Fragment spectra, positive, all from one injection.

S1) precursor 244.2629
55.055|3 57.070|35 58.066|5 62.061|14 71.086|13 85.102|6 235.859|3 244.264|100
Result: Ion formula C15H34NO+; adduct and structure open. RT 4.2 min. Energy setting: 53.
Peaks: 244.264 C15H34NO+ (precursor) | 85.102 C6H13+ loss of C9H21NO | 71.086 C5H11+ loss of C10H23NO | 62.061 C2H8NO+ loss of C13H26 | 58.066 C3H8N+ loss of C12H26O | 57.070 C4H9+ loss of C11H25NO | 55.055 C4H7+ loss of C11H27NO

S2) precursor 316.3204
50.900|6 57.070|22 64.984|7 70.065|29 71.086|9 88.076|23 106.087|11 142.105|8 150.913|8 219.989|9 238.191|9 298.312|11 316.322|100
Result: Ion formula C19H42NO2+; adduct and structure open. RT 4.4 min. Energy setting: 53.
Peaks: 316.322 C19H42NO2+ (precursor) | 298.312 C19H40NO+ loss of H2O | 71.086 C5H11+ | 57.070 C4H9+

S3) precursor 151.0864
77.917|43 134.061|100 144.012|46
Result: Ion formula C8H11N2O+; adduct and structure open. RT 4.5 min. Energy setting: 53.
Peaks: 134.061 C8H8NO+ loss of NH3
Chance of each structure for C8H10N2O [M+H]+: 4-methoxybenzenecarboximidamide, COc1ccc(C(=N)N)cc1: 0.10 | something else: 0.90

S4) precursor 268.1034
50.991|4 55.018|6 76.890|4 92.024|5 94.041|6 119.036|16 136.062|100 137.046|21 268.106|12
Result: Adenosine, C10H13N5O4, [M+H]+, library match (level 2). SMILES C1(O)C(CO)OC(n2cnc3c(N)ncnc32)C1O. Belongs to Nucleosides, nucleotides, and analogues / Purine nucleosides. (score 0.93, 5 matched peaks). RT 4.6 min. Energy setting: 53.
Peaks: 268.106 C10H14N5O4+ (precursor) | 137.046 C5H5N4O+ loss of C5H9NO3 | 136.062 C5H6N5+ protonated adenine | 119.036 C5H3N4+ loss of C5H11NO4 | 94.041 C4H4N3+ loss of C6H10N2O4 | 92.024 C4H2N3+ loss of C6H12N2O4

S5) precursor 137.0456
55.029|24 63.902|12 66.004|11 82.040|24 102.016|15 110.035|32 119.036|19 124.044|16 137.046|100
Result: Ion C5H5N4O+, likely [M+H]+ of C5H4N4O; structure open. RT 4.9 min. Energy setting: 53.
Peaks: 137.046 C5H5N4O+ (precursor) | 119.036 C5H3N4+ loss of H2O | 110.035 C4H4N3O+ loss of HCN | 82.040 C3H4N3+ loss of C2HNO | 55.029 C2H3N2+ loss of C3H2N2O
Chance of each structure for C5H4N4O [M+H]+: Allopurinol, Oc1ncnc2n[nH]cc12: 0.31 | 8H-purin-2-ol, Oc1ncc2c(n1)=NCN=2: 0.08 | Hypoxanthine, Oc1ncnc2nc[nH]c12: 0.08 | something else: 0.53

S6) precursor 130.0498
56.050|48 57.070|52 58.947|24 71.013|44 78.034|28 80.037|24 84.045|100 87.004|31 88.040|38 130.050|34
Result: Ion formula C5H8NO3+; adduct and structure open. May be an in-source fragment. RT 5.0 min. Energy setting: 53.
Peaks: 130.050 C5H8NO3+ (precursor) | 88.040 C3H6NO2+ loss of C2H2O | 84.045 C4H6NO+ loss of CH2O2 | 71.013 C3H3O2+ loss of C2H5NO | 56.050 C3H6N+ loss of C2H2O3

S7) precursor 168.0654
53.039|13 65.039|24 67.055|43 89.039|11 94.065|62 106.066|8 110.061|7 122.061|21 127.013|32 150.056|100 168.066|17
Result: [M+H]+ of Pyridoxal (C8H9NO3); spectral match. Cc1ncc(CO)c(C=O)c1O. Class: Organoheterocyclic compounds > Pyridines and derivatives. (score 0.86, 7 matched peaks). RT 5.1 min. Energy setting: 53.
Peaks: 168.066 C8H10NO3+ (precursor) | 150.056 C8H8NO2+ loss of H2O | 122.061 C7H8NO+ loss of CH2O2 | 106.066 C7H8N+ loss of CH2O3 | 94.065 C6H8N+ loss of C2H2O3 | 67.055 C5H7+ loss of C3H3NO3 | 65.039 C5H5+ loss of C3H5NO3 | 53.039 C4H5+ loss of C4H5NO3

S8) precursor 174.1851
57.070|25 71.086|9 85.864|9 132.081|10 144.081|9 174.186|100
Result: Ion formula C10H24NO+; adduct and structure open. RT 5.1 min. Energy setting: 53.
Peaks: 174.186 C10H24NO+ (precursor) | 71.086 C5H11+ loss of C5H13NO | 57.070 C4H9+ loss of C6H15NO

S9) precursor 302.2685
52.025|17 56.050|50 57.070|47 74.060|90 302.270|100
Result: Ion formula C17H36NO3+; adduct and structure open. RT 5.2 min. Energy setting: 53.
Peaks: 302.270 C17H36NO3+ (precursor) | 74.060 C3H8NO+ | 57.070 C4H9+ | 56.050 C3H6N+
Chance of each structure for C17H35NO3 [M+H]+: tridecyl (2S,3R)-2-amino-3-hydroxybutanoate, CCCCCCCCCCCCCOC(=O)C(N)C(C)O: 0.12 | (3-amino-2-hydroxypropyl) tetradecanoate, CCCCCCCCCCCCCC(=O)OCC(O)CN: 0.04 | something else: 0.84

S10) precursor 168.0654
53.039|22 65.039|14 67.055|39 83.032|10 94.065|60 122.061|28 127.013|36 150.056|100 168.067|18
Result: C8H9NO3, [M+H]+: Pyridoxal or an isomer (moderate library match). Cc1ncc(CO)c(C=O)c1O. Class: Organoheterocyclic compounds / Pyridines and derivatives. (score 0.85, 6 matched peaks). RT 5.5 min. Energy setting: 53.
Peaks: 168.067 C8H10NO3+ (precursor) | 150.056 C8H8NO2+ loss of H2O | 122.061 C7H8NO+ loss of CH2O2 | 94.065 C6H8N+ loss of C2H2O3 | 67.055 C5H7+ loss of C3H3NO3 | 65.039 C5H5+ loss of C3H5NO3 | 53.039 C4H5+ loss of C4H5NO3

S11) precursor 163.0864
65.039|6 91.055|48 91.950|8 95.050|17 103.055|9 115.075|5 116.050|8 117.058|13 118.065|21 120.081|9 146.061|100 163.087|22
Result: Ion formula C9H11N2O+; adduct and structure open. RT 5.6 min. Energy setting: 53.
Peaks: 163.087 C9H11N2O+ (precursor) | 146.061 C9H8NO+ loss of NH3 | 120.081 C8H10N+ loss of HNCO | 118.065 C8H8N+ loss of CH3NO | 117.058 C8H7N+• | 116.050 C8H6N+ loss of CH5NO | 103.055 C8H7+ loss of CH4N2O | 95.050 C6H7O+ loss of C3H4N2 | 91.055 C7H7+ loss of C2H4N2O | 65.039 C5H5+ loss of C4H6N2O

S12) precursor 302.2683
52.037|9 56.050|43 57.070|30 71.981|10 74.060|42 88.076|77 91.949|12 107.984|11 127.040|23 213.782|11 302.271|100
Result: Ion formula C17H36NO3+; adduct and structure open. RT 6.1 min. Energy setting: 53.
Peaks: 302.271 C17H36NO3+ (precursor) | 88.076 C4H10NO+ | 74.060 C3H8NO+ | 57.070 C4H9+ | 56.050 C3H6N+
Chance of each structure for C17H35NO3 [M+H]+: CCCCCCCCCCCCCNC(C(=O)O)C(C)O: 0.27 | 3-hydroxy-2-(tetradecylamino)propanoic acid, CCCCCCCCCCCCCCNC(CO)C(=O)O: 0.04 | something else: 0.69

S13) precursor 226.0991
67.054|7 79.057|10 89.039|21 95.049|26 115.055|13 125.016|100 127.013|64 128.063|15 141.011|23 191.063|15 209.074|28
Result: Ion formula C12H17ClNO+; adduct and structure open. RT 6.4 min. Energy setting: 53.
Peaks: 209.074 C12H14ClO+ loss of NH3 | 191.063 C12H12Cl+ loss of H2O + NH3 | 141.011 C7H6ClO+ loss of C5H11N | 128.063 C10H8+• | 125.016 C7H6Cl+ loss of C5H11NO | 115.055 C9H7+ loss of C3H10ClNO | 95.049 C6H7O+ loss of C6H10ClN | 89.039 C7H5+ loss of C5H12ClNO | 67.054 C5H7+ loss of C7H10ClNO

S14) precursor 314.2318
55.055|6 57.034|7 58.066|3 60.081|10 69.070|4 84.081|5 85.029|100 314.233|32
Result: [M+H]+ of CAR 10:1, C17H31NO4 (rule-based lipid annotation). RT 6.4 min. Energy setting: 53.
Peaks: 314.233 C17H32NO4+ (precursor) | 85.029 C4H5O2+ | 84.081 C5H10N+ | 69.070 C5H9+ | 60.081 C3H10N+ | 57.034 C3H5O+ | 55.055 C4H7+

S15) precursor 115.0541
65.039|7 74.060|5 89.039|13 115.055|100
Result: Ion formula C9H7+; adduct and structure open. RT 6.6 min. Energy setting: 53.
Peaks: 115.055 C9H7+ (precursor) | 89.039 C7H5+ loss of C2H2 | 65.039 C5H5+ loss of C4H2

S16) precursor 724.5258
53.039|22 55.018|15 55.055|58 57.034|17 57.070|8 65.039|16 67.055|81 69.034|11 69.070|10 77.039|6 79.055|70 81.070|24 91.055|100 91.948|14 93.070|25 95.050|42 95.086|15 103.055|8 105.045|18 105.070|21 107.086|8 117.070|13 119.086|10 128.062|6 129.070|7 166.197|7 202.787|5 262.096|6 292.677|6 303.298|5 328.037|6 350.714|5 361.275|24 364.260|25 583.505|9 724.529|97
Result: Ion formula C41H75NO7P+; adduct and structure open. Likely class: Glycerophospholipids. RT 6.9 min. Energy setting: 53.
Peaks: 724.529 C41H75NO7P+ (precursor) | 361.275 C23H37O3+ | 129.070 C10H9+ | 119.086 C9H11+ | 117.070 C9H9+ | 107.086 C8H11+ | 105.070 C8H9+ | 103.055 C8H7+ | 95.086 C7H11+ | 95.050 C6H7O+ | 93.070 C7H9+ | 91.055 C7H7+ | 81.070 C6H9+ | 79.055 C6H7+ | 77.039 C6H5+ | 69.070 C5H9+ | 69.034 C4H5O+ | 67.055 C5H7+ | 65.039 C5H5+ | 57.070 C4H9+ | 57.034 C3H5O+ | 55.055 C4H7+ | 55.018 C3H3O+ | 53.039 C4H5+

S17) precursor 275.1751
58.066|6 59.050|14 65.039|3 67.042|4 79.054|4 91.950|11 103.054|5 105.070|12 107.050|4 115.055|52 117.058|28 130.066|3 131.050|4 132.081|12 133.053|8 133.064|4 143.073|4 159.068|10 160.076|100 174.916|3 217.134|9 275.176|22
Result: Ion formula C16H23N2O2+; adduct and structure open. Likely class: Indoles and derivatives. RT 7.1 min. Energy setting: 53.
Peaks: 275.176 C16H23N2O2+ (precursor) | 217.134 C13H17N2O+ loss of C3H6O | 160.076 C10H10NO+ loss of C6H13NO | 132.081 C9H10N+ loss of C7H13NO2 | 117.058 C8H7N+• | 115.055 C9H7+ loss of C7H16N2O2 | 105.070 C8H9+ loss of C8H14N2O2 | 103.054 C8H7+ loss of C8H16N2O2 | 79.054 C6H7+ loss of C10H16N2O2 | 59.050 C3H7O+ | 58.066 C3H8N+

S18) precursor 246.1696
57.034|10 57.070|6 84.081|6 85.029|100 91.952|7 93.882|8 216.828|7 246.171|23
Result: Ion formula C12H24NO4+; adduct and structure open. Likely class: Fatty Acyls. RT 7.5 min. Energy setting: 53.
Peaks: 246.171 C12H24NO4+ (precursor) | 85.029 C4H5O2+ loss of C8H19NO2 | 84.081 C5H10N+ loss of C7H14O4 | 57.070 C4H9+ loss of C8H15NO4 | 57.034 C3H5O+ loss of C9H19NO3

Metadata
Organism or sample type: Rattus norvegicus
Instrument: Thermo Q Exactive Orbitrap
Study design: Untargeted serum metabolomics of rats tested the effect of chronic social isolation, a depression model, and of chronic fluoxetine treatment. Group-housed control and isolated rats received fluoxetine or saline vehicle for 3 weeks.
Sample metadata: treatment: vehicle (saline); material: serum; time: 3 weeks treatment; health: control (group housed); chromatography: HILIC; SeQuant ZIC-HILIC (150 x 2.1mm,5um)
Project: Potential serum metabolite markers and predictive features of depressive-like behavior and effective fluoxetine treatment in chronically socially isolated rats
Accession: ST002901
